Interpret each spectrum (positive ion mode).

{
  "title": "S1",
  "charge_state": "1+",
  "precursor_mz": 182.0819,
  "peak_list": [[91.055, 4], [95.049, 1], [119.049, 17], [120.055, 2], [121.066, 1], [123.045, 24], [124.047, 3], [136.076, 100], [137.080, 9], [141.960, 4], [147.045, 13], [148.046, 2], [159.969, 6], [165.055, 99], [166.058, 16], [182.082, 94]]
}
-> Neutral formula C9H11NO3 ([M+H]+); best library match Tyrosine, SMILES NC(Cc1ccc(O)cc1)C(=O)O. Belongs to Organic acids and derivatives > Carboxylic acids and derivatives. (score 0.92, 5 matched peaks). RT 0.5 min.
Fragment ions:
119.049: C8H7O+ loss of CH5NO2
123.045: C7H7O2+ loss of C2H5NO
136.076: C8H10NO+ loss of CH2O2
147.045: C9H7O2+ loss of H2O + NH3
165.055: C9H9O3+ loss of NH3
182.082: C9H12NO3+ precursor

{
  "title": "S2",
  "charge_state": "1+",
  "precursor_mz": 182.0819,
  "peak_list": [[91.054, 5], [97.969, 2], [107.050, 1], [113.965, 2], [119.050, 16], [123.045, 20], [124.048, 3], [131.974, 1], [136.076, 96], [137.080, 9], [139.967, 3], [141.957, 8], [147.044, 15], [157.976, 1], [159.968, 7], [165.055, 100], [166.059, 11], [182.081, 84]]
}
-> [M+H]+ of Tyrosine (C9H11NO3); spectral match. NC(Cc1ccc(O)cc1)C(=O)O. Belongs to Carboxylic acids and derivatives. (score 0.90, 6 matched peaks). RT 0.6 min.
Fragment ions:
91.054: C7H7+ loss of C2H5NO3
119.050: C8H7O+ loss of CH5NO2
123.045: C7H7O2+ loss of C2H5NO
136.076: C8H10NO+ loss of CH2O2
147.044: C9H7O2+ loss of H2O + NH3
165.055: C9H9O3+ loss of NH3
182.081: C9H12NO3+ precursor

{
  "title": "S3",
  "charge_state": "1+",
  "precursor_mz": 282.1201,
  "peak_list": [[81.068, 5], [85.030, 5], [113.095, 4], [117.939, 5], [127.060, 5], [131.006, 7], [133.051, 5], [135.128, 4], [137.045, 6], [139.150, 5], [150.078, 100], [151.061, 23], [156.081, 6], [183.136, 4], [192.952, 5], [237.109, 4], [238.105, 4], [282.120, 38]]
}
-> The ion is C11H16N5O4+. Class: Purine nucleosides. RT 1.3 min.
Fragment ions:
133.051: C6H5N4+
150.078: C6H8N5+
151.061: C6H7N4O+
282.120: C11H16N5O4+ precursor

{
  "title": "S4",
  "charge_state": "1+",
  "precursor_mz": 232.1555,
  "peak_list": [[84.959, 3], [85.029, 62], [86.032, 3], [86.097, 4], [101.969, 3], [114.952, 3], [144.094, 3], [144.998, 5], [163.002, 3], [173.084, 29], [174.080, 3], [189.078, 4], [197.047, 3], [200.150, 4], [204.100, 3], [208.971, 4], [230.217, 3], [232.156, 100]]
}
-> The ion is C11H22NO4+. RT 1.4 min.
Fragment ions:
85.029: C4H5O2+
86.097: C5H12N+
232.156: C11H22NO4+ precursor

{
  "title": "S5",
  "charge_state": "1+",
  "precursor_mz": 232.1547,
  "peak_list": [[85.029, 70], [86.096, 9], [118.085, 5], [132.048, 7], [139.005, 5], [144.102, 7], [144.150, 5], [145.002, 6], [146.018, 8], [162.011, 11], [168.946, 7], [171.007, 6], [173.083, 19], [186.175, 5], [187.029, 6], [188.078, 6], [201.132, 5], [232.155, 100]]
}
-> Lipid: CAR 4:0 (C11H21NO4, [M+H]+). RT 1.4 min.
Fragment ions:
85.029: C4H5O2+
86.096: C5H12N+
144.102: C7H14NO2+ loss of C4H8O2
232.155: C11H22NO4+ precursor

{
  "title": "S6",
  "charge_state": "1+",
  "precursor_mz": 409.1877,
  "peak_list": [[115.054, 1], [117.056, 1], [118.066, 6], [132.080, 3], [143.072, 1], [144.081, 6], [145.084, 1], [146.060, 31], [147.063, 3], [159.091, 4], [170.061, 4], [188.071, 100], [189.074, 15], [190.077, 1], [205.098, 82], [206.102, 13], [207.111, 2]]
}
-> The ion is C22H25N4O4+. Class: Indoles and derivatives. RT 1.5 min.
Fragment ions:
144.081: C10H10N+
146.060: C9H8NO+
159.091: C10H11N2+
188.071: C11H10NO2+
205.098: C11H13N2O2+

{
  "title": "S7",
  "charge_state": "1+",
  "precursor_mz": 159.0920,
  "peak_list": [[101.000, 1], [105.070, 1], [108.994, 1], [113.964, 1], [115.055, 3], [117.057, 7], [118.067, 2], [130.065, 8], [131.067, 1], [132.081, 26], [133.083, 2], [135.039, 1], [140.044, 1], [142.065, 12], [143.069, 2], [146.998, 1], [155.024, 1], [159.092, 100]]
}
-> Likely formula C10H10N2 ([M+H]+, ion C10H11N2+). Class: Indoles and derivatives. RT 1.5 min.
Fragment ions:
115.055: C9H7+ loss of CH4N2
117.057: C8H7N+•
130.065: C9H8N+ loss of CH3N
132.081: C9H10N+ loss of HCN
142.065: C10H8N+ loss of NH3
159.092: C10H11N2+ precursor
Structure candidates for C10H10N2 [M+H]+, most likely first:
0.31 1,2,3,4-tetrahydropyrrolo[2,3-b]indole, c1ccc2c3c([nH]c2c1)NCC3
0.10 3-(aziridin-2-yl)-1H-indole, c1ccc2c(C3CN3)c[nH]c2c1
0.06 2-(1H-indol-3-yl)ethanimine, N=CCc1c[nH]c2ccccc12
0.53 none of these

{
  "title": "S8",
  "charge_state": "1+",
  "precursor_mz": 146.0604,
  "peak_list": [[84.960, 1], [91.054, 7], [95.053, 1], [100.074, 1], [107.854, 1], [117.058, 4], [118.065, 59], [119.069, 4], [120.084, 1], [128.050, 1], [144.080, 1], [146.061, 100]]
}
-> The ion is C9H8NO+. Possibly formed in the source. RT 1.5 min.
Fragment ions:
91.054: C7H7+ loss of C2HNO
118.065: C8H8N+ loss of CO
146.061: C9H8NO+ precursor

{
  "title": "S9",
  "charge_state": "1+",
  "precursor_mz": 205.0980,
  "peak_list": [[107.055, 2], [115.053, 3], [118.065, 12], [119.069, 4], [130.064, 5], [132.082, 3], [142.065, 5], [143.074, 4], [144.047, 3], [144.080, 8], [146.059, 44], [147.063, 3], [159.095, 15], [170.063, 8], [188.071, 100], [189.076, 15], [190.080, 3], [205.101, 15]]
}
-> C11H12N2O2, seen as [M+H]+. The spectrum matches Tryptophan, NC(Cc1c[nH]c2ccccc12)C(=O)O (MSI level 2). Could also be O=C(O)CNCc1c[nH]c2ccccc12. Compound class: Organoheterocyclic compounds > Indoles and derivatives. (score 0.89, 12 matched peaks). RT 1.6 min.
Fragment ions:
118.065: C8H8N+ loss of C3H5NO2
132.082: C9H10N+ loss of C2H3NO2
142.065: C10H8N+ loss of CH5NO2
188.071: C11H10NO2+ loss of NH3

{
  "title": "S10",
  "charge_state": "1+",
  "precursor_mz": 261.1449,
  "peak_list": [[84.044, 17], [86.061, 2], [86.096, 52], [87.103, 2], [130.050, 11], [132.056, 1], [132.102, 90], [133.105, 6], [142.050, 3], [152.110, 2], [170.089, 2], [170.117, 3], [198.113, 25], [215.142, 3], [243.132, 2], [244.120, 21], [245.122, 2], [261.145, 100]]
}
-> Neutral formula C11H20N2O5 ([M+H]+); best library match gamma-Glutamylleucine, SMILES CC(C)CC(N=C(O)CCC(N)C(=O)O)C(=O)O. Regioisomers cannot be ruled out by MS2. Compound class: Organic acids and derivatives / Carboxylic acids and derivatives. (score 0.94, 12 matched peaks). RT 1.6 min.
Fragment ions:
84.044: C4H6NO+
86.096: C5H12N+
130.050: C5H8NO3+
132.102: C6H14NO2+
142.050: C6H8NO3+
170.117: C9H16NO2+ loss of C2H5NO3
198.113: C10H16NO3+ loss of CH5NO2
261.145: C11H21N2O5+ precursor

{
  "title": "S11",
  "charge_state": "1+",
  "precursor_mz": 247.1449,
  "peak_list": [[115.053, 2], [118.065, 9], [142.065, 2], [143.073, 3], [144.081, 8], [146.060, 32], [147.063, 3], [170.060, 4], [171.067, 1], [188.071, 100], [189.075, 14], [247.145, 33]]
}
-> The ion is C14H19N2O2+. Class: Carboxylic acids and derivatives. RT 1.6 min.
Fragment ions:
118.065: C8H8N+
144.081: C10H10N+
146.060: C9H8NO+
188.071: C11H10NO2+ loss of C3H9N
247.145: C14H19N2O2+ precursor

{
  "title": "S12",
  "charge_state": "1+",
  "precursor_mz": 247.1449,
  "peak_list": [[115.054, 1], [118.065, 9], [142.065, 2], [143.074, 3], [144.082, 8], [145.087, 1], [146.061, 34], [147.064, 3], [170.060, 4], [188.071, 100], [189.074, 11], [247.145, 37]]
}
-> The ion is C14H19N2O2+. Class: Carboxylic acids and derivatives. RT 1.7 min.
Fragment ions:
118.065: C8H8N+
144.082: C10H10N+
146.061: C9H8NO+
170.060: C11H8NO+ loss of C3H11NO
188.071: C11H10NO2+ loss of C3H9N
247.145: C14H19N2O2+ precursor

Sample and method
Organism: Homo sapiens
Instrument: maXis 4G
Study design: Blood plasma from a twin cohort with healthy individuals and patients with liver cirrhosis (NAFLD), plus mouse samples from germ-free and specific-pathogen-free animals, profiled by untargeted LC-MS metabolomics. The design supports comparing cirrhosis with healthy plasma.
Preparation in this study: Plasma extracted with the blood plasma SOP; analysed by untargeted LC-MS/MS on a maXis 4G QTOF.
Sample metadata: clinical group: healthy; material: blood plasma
Title: Nobel twin study blood plasma
Tags: blood, serum, twins, NAFLD, Cirrhosis
